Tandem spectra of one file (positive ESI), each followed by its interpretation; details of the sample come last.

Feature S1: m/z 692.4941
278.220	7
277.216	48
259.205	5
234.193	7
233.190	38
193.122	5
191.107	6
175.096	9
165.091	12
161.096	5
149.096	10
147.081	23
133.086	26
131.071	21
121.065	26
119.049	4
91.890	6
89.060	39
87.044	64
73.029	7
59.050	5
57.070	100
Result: Likely formula C36H66O11 ([M+NH4]+, ion C36H70NO11+). Elutes at 349 s.
Assigned peaks: 277.216: C18H29O2+ | 259.205: C18H27O+ | 233.190: C16H25O+ | 193.122: C12H17O2+ | 191.107: C12H15O2+ | 175.096: C8H15O4+ | 165.091: C10H13O2+ | 161.096: C11H13O+ | 149.096: C10H13O+ | 147.081: C10H11O+ | 133.086: C6H13O3+ | 131.071: C6H11O3+ | 121.065: C8H9O+ | 119.049: C8H7O+ | 89.060: C4H9O2+ | 87.044: C4H7O2+ | 73.029: C3H5O2+ | 59.050: C3H7O+ | 57.070: C4H9+
Candidates for C36H66O11 [M+NH4]+, with the chance of each: CCOCCOCCOCCOCCOCCOCCOCCOCCOCCOCCOc1ccc(C(C)(C)CC(C)(C)C)cc1 (in silico) 0.14 | something else 0.86

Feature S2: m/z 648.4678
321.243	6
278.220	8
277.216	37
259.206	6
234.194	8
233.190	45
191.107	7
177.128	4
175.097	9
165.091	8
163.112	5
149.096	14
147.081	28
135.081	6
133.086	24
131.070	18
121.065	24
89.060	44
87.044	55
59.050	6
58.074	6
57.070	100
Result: Likely formula C34H62O10 ([M+NH4]+, ion C34H66NO10+). Likely class: Benzene and substituted derivatives. Elutes at 350 s.
Assigned peaks: 321.243: C20H33O3+ | 277.216: C18H29O2+ | 259.206: C18H27O+ | 233.190: C16H25O+ | 191.107: C12H15O2+ | 177.128: C12H17O+ | 175.097: C8H15O4+ | 165.091: C10H13O2+ | 163.112: C11H15O+ | 149.096: C10H13O+ | 147.081: C10H11O+ | 135.081: C9H11O+ | 131.070: C6H11O3+ | 121.065: C8H9O+ | 87.044: C4H7O2+ | 59.050: C3H7O+ | 57.070: C4H9+
Candidates for C34H62O10 [M+NH4]+, with the chance of each: CCOCCOCCOCCOCCOCCOCCOCCOCCOCCOc1ccc(C(C)(C)CC(C)(C)C)cc1 (in silico) 0.19 | something else 0.81

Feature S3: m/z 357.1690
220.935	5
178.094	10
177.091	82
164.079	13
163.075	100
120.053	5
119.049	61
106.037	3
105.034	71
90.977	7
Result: Likely formula C21H24O5 ([M+H]+, ion C21H25O5+). Likely class: Benzene and substituted derivatives. Elutes at 350 s.
Assigned peaks: 177.091: C11H13O2+ (C10H12O3 lost) | 163.075: C10H11O2+ (C11H14O3 lost) | 119.049: C8H7O+ | 105.034: C7H5O+

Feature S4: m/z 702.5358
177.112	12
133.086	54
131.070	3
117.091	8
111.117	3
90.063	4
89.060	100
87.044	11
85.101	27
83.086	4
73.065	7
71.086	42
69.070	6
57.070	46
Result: Likely formula C35H72O12 ([M+NH4]+, ion C35H76NO12+). Likely class: Organooxygen compounds. Elutes at 351 s.
Assigned peaks: 177.112: C8H17O4+ | 133.086: C6H13O3+ | 117.091: C6H13O2+ | 89.060: C4H9O2+ | 87.044: C4H7O2+ | 85.101: C6H13+ | 73.065: C4H9O+ | 71.086: C5H11+ | 69.070: C5H9+ | 57.070: C4H9+
Candidates for C35H72O12 [M+NH4]+, with the chance of each: CCCCCCCCCCCCCOCCOCCOCCOCCOCCOCCOCCOCCOCCOCCOCCO 0.30 | CC(C)CCCCCCCCCCOCCOCCOCCOCCOCCOCCOCCOCCOCCOCCOCCO 0.08 | something else 0.62

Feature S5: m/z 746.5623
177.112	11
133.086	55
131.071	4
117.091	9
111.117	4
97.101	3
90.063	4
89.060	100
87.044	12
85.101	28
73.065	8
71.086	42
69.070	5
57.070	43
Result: Likely formula C37H76O13 ([M+NH4]+, ion C37H80NO13+). Elutes at 351 s.
Assigned peaks: 177.112: C8H17O4+ | 133.086: C6H13O3+ | 117.091: C6H13O2+ | 89.060: C4H9O2+ | 87.044: C4H7O2+ | 85.101: C6H13+ | 73.065: C4H9O+ | 71.086: C5H11+ | 69.070: C5H9+ | 57.070: C4H9+
Candidates for C37H76O13 [M+NH4]+, with the chance of each: CCCCCCCCCCCCCOCCOCCOCCOCCOCCOCCOCCOCCOCCOCCOCCOCCO 0.30 | CC(C)CCCCCCCCCCOCCOCCOCCOCCOCCOCCOCCOCCOCCOCCOCCOCCO 0.06 | something else 0.64

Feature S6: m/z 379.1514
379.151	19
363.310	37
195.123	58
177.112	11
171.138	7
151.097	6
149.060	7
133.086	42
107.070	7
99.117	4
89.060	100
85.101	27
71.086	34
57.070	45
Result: Likely formula C21H24O5 ([M+Na]+, ion C21H24NaO5+). Likely class: Benzene and substituted derivatives. This ion alone may not settle the call. Elutes at 353 s.
Assigned peaks: 379.151: C21H24NaO5+ precursor | 171.138: C10H19O2+ | 151.097: C6H15O4+ | 149.060: C9H9O2+ | 107.070: C4H11O3+ | 99.117: C7H15+ | 85.101: C6H13+ | 71.086: C5H11+ | 57.070: C4H9+

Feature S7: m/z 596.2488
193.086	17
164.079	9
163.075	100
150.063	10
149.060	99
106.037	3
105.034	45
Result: Likely formula C32H34O10 ([M+NH4]+, ion C32H38NO10+). Elutes at 354 s.
Assigned peaks: 193.086: C11H13O3+ | 163.075: C10H11O2+ | 149.060: C9H9O2+ | 105.034: C7H5O+

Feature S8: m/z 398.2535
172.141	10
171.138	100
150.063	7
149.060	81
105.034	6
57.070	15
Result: Likely formula C21H32O6 ([M+NH4]+, ion C21H36NO6+). Elutes at 354 s.
Assigned peaks: 171.138: C10H19O2+ | 149.060: C9H9O2+ | 105.034: C7H5O+ | 57.070: C4H9+
Candidates for C21H32O6 [M+NH4]+, with the chance of each: 2-[2-[2-(2-ethylhexanoyloxy)ethoxy]ethoxy]ethyl benzoate, CCCCC(CC)C(=O)OCCOCCOCCOC(=O)c1ccccc1 0.47 | something else 0.53

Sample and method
Source: Homo sapiens
Acquired on: Q Exactive
Preparation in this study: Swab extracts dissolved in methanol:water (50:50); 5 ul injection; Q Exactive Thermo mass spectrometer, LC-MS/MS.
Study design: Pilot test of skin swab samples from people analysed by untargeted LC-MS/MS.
Extract: methanol:water (50:50)
Method: Q Exactive, LC-MS/MS
Material: skin swab
Dataset: CMI Loreal pilot swab samples test
Accession: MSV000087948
